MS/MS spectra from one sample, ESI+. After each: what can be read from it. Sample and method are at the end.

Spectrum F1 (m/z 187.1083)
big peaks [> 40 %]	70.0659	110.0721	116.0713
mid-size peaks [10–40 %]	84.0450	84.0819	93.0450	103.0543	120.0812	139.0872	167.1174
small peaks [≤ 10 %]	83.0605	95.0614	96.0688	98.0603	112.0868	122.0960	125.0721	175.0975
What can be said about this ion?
Likely formula C8H14N2O3 ([M+H]+, ion C8H15N2O3+). Class: Carboxylic acids and derivatives. (p = 0.91). Elutes at 0.4 min.
Peak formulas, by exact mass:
70.0659: C4H8N+
83.0605: C4H7N2+
84.0450: C4H6NO+
84.0819: C5H10N+
93.0450: C5H5N2+
95.0614: C5H7N2+
98.0603: C5H8NO+
116.0713: C5H10NO2+
125.0721: C6H9N2O+
139.0872: C7H11N2O+
Candidates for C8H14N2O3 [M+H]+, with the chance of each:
Alanyl-proline, CC(N)C(=O)N1CCCC1C(=O)O: 0.41
none of these: 0.59

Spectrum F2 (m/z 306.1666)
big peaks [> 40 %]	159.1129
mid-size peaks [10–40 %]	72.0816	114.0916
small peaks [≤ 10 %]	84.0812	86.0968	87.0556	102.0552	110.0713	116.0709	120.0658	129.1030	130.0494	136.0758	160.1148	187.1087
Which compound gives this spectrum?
Likely formula C12H23N3O6 ([M+H]+, ion C12H24N3O6+). (p = 0.95). Elutes at 0.4 min.
Peak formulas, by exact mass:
72.0816: C4H10N+
86.0968: C5H12N+
87.0556: C3H7N2O+
110.0713: C5H8N3+
114.0916: C6H12NO+
116.0709: C5H10NO2+
129.1030: C6H13N2O+
159.1129: C7H15N2O2+
Candidates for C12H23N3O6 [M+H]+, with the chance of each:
Ser-Val-Thr, CC(C)C(NC(=O)C(N)CO)C(=O)NC(C(=O)O)C(C)O: 0.25
none of these: 0.75

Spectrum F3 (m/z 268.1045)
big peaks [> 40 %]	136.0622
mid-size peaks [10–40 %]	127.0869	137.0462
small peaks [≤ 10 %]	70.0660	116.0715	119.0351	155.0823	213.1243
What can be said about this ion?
C10H13N5O4, seen as [M+H]+; assigned to Adenosine, Nc1ncnc2c1ncn2C1OC(CO)C(O)C1O. Class: Purine nucleosides. (p = 0.90). Elutes at 0.5 min.
Peak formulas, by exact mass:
70.0660: C4H8N+
127.0869: C6H11N2O+
136.0622: C5H6N5+ protonated adenine
137.0462: C5H5N4O+
Candidates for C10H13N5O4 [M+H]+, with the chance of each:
Adenosine, Nc1ncnc2c1ncn2C1OC(CO)C(O)C1O: 0.90
none of these: 0.10

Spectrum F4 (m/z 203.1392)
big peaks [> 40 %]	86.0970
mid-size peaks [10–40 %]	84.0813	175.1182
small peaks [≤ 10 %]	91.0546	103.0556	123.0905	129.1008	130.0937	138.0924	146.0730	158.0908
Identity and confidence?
Likely formula C9H18N2O3 ([M+H]+, ion C9H19N2O3+). Class: Carboxylic acids and derivatives. (p = 0.93). Elutes at 0.5 min.
Peak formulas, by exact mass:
84.0813: C5H10N+
86.0970: C5H12N+
91.0546: C7H7+
138.0924: C8H12NO+

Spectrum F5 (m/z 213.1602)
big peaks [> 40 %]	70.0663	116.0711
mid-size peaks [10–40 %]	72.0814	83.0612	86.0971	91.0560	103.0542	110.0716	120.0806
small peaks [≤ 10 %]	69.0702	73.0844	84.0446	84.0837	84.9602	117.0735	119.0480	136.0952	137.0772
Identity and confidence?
Ion formula C11H21N2O2+; adduct and structure open. Class: Carboxylic acids and derivatives. (p = 0.99). Elutes at 0.8 min.
Peak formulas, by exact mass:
70.0663: C4H8N+
72.0814: C4H10N+
83.0612: C4H7N2+
84.0446: C4H6NO+
86.0971: C5H12N+
103.0542: C8H7+
116.0711: C5H10NO2+
120.0806: C8H10N+

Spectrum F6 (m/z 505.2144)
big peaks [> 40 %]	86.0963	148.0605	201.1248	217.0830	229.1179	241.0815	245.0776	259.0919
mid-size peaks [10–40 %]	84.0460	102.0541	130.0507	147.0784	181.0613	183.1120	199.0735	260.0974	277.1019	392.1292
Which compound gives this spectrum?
Likely formula C20H32N4O11 ([M+H]+, ion C20H33N4O11+). Class: Polypeptides. (p = 0.96). Elutes at 0.9 min.
Peak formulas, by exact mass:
86.0963: C5H12N+
130.0507: C5H8NO3+
148.0605: C5H10NO4+
181.0613: C8H9N2O3+
199.0735: C11H9N3O+•
201.1248: C9H17N2O3+
217.0830: C8H13N2O5+
229.1179: C10H17N2O4+
241.0815: C10H13N2O5+
245.0776: C9H13N2O6+
259.0919: C10H15N2O6+
392.1292: C14H22N3O10+
Candidates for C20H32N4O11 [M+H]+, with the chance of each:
CCC(C)C(N)C(=O)NC(CC(=O)O)C(=O)NC(CCC(=O)O)C(=O)NC(CCC(=O)O)C(=O)O (in silico): 0.15
none of these: 0.85

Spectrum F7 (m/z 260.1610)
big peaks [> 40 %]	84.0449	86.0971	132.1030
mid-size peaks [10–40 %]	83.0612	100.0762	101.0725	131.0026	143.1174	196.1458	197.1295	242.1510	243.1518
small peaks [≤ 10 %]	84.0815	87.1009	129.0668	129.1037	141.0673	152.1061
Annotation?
Likely formula C11H21N3O4 ([M+H]+, ion C11H22N3O4+). Class: Carboxylic acids and derivatives. (p = 0.95). Elutes at 0.9 min.
Peak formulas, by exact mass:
83.0612: C4H7N2+
84.0449: C4H6NO+
84.0815: C5H10N+
86.0971: C5H12N+
100.0762: C5H10NO+
129.0668: C5H9N2O2+
132.1030: C6H14NO2+
143.1174: C7H15N2O+
196.1458: C10H18N3O+
197.1295: C10H17N2O2+
242.1510: C11H20N3O3+
Candidates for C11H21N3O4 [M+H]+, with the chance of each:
Gln-Ile, CCC(C)C(NC(=O)C(N)CCC(N)=O)C(=O)O: 0.13
Gln-Leu, CC(C)CC(NC(=O)C(N)CCC(N)=O)C(=O)O: 0.04
none of these: 0.83

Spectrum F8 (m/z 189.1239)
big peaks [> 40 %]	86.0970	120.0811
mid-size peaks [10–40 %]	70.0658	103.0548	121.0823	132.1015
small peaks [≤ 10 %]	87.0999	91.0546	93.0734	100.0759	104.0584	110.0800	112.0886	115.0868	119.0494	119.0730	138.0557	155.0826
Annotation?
Likely formula C8H16N2O3 ([M+H]+, ion C8H17N2O3+). Class: Carboxylic acids and derivatives. (p = 0.98). Elutes at 0.9 min.
Peak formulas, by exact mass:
70.0658: C4H8N+
86.0970: C5H12N+
91.0546: C7H7+
100.0759: C5H10NO+
115.0868: C5H11N2O+
132.1015: C6H14NO2+
155.0826: C7H11N2O2+
Candidates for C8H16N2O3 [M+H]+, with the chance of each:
Gly-Leu, CC(C)CC(NC(=O)CN)C(=O)O: 0.24
Gly-Ile, CCC(C)C(NC(=O)CN)C(=O)O: 0.08
none of these: 0.68

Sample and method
Source: Homo sapiens
MS platform: maXis
Run details: material: saliva; treatment: before tooth brushing; time: time point 1; extract: methanol
Data set: SEED - Saliva Metabolomics
Repository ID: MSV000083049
